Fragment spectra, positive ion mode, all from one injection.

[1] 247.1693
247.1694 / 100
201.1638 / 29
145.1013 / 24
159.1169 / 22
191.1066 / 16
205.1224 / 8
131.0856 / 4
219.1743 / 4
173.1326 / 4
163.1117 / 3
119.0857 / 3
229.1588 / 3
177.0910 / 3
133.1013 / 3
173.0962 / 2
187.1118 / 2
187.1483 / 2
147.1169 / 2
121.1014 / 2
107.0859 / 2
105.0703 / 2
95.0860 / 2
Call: The ion is C16H23O2+. tR 12.0 min.

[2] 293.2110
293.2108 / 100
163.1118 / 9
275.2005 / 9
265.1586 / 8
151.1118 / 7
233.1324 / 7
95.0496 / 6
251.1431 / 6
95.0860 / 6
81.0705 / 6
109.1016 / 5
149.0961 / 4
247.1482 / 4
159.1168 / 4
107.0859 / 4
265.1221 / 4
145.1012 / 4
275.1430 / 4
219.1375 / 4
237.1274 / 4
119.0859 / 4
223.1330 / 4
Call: The ion is C18H29O3+. tR 11.7 min.

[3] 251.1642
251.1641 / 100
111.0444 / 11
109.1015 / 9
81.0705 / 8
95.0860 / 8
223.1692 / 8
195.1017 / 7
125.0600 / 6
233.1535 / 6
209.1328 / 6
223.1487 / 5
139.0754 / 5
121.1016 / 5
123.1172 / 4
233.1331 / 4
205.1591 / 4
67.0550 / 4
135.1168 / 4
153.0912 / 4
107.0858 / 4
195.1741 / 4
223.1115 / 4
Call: Main product ions: 111.0444 C6H7O2+, 109.1015 C8H13+. The ion is C15H23O3+. tR 12.0 min.

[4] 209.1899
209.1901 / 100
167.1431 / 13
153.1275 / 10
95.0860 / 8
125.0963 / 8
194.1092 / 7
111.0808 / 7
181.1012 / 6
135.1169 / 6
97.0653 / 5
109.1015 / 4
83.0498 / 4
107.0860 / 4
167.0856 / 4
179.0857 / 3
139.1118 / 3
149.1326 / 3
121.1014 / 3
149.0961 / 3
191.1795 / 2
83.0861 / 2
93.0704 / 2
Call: The ion is C14H25O+. tR 12.2 min.

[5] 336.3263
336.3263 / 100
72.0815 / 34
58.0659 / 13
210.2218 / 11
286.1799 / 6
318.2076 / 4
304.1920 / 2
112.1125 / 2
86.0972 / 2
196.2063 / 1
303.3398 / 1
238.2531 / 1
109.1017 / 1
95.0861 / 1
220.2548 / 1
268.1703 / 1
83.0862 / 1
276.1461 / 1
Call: Assigned ions: 210.2218 C14H28N+, 72.0815 C4H10N+, 58.0659 C3H8N+. The ion is C22H42NO+. tR 11.8 min.

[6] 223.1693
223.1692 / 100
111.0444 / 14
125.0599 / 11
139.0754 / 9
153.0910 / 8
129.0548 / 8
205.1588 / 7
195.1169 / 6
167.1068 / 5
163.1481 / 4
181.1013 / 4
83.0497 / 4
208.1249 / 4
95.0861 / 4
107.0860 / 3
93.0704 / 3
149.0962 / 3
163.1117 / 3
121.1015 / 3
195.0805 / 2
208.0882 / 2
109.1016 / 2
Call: The ion is C14H23O2+. tR 12.0 min.

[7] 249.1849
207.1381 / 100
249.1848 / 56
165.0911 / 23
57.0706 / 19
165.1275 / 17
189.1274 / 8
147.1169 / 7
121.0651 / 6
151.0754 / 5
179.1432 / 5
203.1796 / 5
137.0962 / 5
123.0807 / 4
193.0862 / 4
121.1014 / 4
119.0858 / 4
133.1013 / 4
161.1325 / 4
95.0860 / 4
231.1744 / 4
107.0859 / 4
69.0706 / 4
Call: The ion is C16H25O2+. tR 12.1 min.

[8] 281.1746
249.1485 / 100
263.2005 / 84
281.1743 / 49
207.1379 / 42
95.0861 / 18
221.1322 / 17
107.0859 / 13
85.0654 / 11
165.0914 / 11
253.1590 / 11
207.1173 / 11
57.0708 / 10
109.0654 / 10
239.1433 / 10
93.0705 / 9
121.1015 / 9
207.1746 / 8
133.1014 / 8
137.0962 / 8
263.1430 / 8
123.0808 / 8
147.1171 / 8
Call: The ion is C16H25O4+. tR 12.1 min.

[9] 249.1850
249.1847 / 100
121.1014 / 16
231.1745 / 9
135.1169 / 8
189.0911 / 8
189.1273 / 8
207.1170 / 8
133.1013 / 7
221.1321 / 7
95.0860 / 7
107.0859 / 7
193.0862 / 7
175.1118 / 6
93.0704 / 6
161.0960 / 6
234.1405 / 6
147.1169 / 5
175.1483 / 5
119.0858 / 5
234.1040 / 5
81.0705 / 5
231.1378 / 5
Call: Assigned ions: 231.1745 C16H23O+, 189.1273 C13H17O+, 135.1169 C10H15+, 133.1013 C10H13+, 121.1014 C9H13+, 95.0860 C7H11+. The ion is C16H25O2+. tR 11.7 min.

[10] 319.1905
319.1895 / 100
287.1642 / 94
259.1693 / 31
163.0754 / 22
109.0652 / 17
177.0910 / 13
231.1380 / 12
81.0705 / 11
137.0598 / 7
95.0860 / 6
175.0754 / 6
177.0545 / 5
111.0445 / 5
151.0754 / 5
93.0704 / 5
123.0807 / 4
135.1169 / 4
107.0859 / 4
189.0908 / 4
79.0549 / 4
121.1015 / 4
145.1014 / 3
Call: The ion is C19H27O4+. tR 12.3 min.

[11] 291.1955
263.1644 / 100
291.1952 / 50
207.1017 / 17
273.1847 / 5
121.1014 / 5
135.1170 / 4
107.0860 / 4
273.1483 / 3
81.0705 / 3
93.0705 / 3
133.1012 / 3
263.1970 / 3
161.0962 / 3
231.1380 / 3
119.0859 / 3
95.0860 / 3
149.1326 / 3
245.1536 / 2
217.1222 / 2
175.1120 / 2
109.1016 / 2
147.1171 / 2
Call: The ion is C18H27O3+. tR 11.8 min.

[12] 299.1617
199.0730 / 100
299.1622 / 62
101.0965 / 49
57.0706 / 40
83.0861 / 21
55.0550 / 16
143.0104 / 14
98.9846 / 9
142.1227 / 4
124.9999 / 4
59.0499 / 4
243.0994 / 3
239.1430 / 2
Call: Level 2: Bis(2-butoxyethyl) hydrogen phosphate | C12H27O6P | [M+H]+ | CCCCOCCOP(=O)(O)OCCOCCCC. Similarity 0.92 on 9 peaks. tR 12.1 min.

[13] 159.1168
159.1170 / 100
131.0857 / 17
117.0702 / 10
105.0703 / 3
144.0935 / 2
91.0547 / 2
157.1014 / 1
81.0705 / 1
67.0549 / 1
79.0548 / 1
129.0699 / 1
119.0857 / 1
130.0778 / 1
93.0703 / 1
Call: The ion is C12H15+. tR 12.2 min.

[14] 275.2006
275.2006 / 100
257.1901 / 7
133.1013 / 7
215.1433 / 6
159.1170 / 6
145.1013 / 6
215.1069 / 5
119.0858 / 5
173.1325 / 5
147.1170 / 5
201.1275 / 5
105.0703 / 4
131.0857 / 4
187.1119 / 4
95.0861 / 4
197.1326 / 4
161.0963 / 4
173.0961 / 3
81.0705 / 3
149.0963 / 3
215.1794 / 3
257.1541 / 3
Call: Fragment formulas: 257.1901 C18H25O+, 215.1433 C15H19O+, 133.1013 C10H13+. The ion is C18H27O2+. tR 11.7 min.

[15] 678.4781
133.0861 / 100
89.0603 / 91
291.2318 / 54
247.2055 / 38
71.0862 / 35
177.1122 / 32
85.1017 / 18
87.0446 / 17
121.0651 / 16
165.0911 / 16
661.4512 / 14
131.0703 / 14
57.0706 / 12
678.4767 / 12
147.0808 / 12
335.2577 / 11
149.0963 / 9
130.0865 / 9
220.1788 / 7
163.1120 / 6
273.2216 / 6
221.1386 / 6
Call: Fragments: 291.2318 C19H31O2+, 247.2055 C17H27O+, 177.1122 C8H17O4+, 133.0861 C6H13O3+, 89.0603 C4H9O2+, 71.0862 C5H11+. The ion is C35H68NO11+. tR 12.4 min.

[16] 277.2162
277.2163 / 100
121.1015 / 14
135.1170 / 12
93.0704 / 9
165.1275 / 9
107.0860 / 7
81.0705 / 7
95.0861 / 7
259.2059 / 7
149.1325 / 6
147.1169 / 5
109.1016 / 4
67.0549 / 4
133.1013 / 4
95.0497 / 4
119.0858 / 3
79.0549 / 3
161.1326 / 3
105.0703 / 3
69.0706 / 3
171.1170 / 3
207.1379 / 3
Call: The ion is C18H29O2+. tR 12.3 min.

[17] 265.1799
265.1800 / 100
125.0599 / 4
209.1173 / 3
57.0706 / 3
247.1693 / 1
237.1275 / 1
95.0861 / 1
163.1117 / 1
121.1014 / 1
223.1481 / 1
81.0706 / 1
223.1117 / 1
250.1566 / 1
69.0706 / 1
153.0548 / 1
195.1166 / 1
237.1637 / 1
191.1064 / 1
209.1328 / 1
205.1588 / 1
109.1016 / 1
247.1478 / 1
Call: Fragment formulas: 209.1173 C12H17O3+, 125.0599 C7H9O2+. The ion is C16H25O3+. tR 11.9 min.

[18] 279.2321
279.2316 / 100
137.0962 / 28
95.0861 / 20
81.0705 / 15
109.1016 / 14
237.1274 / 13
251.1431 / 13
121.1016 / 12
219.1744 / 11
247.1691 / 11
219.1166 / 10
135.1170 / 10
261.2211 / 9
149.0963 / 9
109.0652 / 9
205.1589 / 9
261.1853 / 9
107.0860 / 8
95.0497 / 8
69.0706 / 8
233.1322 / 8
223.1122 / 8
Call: Assigned ions: 219.1744 C15H23O+, 137.0962 C9H13O+, 121.1016 C9H13+, 109.1016 C8H13+, 95.0861 C7H11+, 81.0705 C6H9+. The ion is C18H31O2+. tR 11.9 min.

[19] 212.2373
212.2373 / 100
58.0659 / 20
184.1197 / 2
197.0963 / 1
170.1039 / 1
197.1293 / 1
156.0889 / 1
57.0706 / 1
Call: The ion is C14H30N+. tR 12.0 min.

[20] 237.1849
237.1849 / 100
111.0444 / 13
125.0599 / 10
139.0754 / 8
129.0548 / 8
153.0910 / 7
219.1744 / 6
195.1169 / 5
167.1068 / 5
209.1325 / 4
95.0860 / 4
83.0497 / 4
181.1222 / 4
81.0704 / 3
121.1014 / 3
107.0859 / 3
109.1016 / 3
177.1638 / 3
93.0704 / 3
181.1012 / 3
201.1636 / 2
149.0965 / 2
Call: Fragments: 139.0754 C8H11O2+, 125.0599 C7H9O2+, 111.0444 C6H7O2+. The ion is C15H25O2+. tR 12.3 min.

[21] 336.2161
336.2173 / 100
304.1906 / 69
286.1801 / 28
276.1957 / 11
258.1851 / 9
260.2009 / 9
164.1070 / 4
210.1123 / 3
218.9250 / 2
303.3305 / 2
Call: The ion is C19H30NO4+. tR 12.1 min.
Structure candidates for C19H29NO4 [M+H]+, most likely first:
CCCC(=O)C1=C(N2CCCCC2)CC(C)(C)C(C(=O)OC)C1=O (30%)
methyl 7-[5-(3-oxooct-1-enyl)-1,3-oxazol-4-yl]heptanoate, CCCCCC(=O)C=Cc1ocnc1CCCCCCC(=O)OC (24%)
not listed (46%)

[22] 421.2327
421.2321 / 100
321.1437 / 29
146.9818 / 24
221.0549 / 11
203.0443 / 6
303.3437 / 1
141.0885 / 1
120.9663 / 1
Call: Peaks explained: 321.1437 C12H27NaO6P+, 221.0549 C6H15NaO5P+, 203.0443 C6H13NaO4P+, 146.9818 C2H5NaO4P+, 141.0885 C6H14NaO2+. C18H39NaO7P+; most likely C18H39O7P as [M+Na]+. No structure assigned. tR 12.1 min.
Structure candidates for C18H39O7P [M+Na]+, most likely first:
Tri(butoxyethyl)phosphate, CCCCOCCOP(=O)(OCCOCCCC)OCCOCCCC (17%)
not listed (83%)

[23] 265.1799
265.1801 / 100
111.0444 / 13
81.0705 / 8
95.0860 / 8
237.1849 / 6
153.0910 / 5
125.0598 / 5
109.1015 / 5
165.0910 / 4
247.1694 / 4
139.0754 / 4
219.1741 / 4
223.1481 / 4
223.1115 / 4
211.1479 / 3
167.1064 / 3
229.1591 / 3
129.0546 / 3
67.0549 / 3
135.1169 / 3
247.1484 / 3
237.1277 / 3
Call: Tentative composition C16H25O3+. tR 12.3 min.

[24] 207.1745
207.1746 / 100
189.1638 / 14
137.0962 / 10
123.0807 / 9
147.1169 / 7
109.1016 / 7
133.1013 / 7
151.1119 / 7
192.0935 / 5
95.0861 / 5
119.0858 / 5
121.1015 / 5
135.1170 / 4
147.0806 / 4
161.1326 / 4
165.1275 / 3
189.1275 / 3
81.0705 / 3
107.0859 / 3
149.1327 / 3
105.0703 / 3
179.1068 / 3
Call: The ion is C14H23O+. tR 11.8 min.

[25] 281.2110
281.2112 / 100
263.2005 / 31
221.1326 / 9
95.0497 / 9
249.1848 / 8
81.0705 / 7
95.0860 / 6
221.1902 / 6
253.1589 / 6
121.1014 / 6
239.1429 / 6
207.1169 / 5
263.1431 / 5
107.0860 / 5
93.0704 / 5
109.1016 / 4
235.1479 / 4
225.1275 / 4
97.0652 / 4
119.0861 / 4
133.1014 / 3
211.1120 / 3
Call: Peaks explained: 263.2005 C17H27O2+, 95.0497 C6H7O+. The ion is C17H29O3+. tR 12.1 min.

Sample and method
Listed for the study as a whole: Synechococcus, environmental samples
MS platform: Orbitrap QExactive HF
Preparation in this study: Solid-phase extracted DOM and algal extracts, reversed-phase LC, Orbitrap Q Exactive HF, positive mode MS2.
Material: mixture of algal extract and marine DOM
Study: DOM Interlab-LCMS 2021 - lab15
Tags: DOM, Interlab Study
Accession: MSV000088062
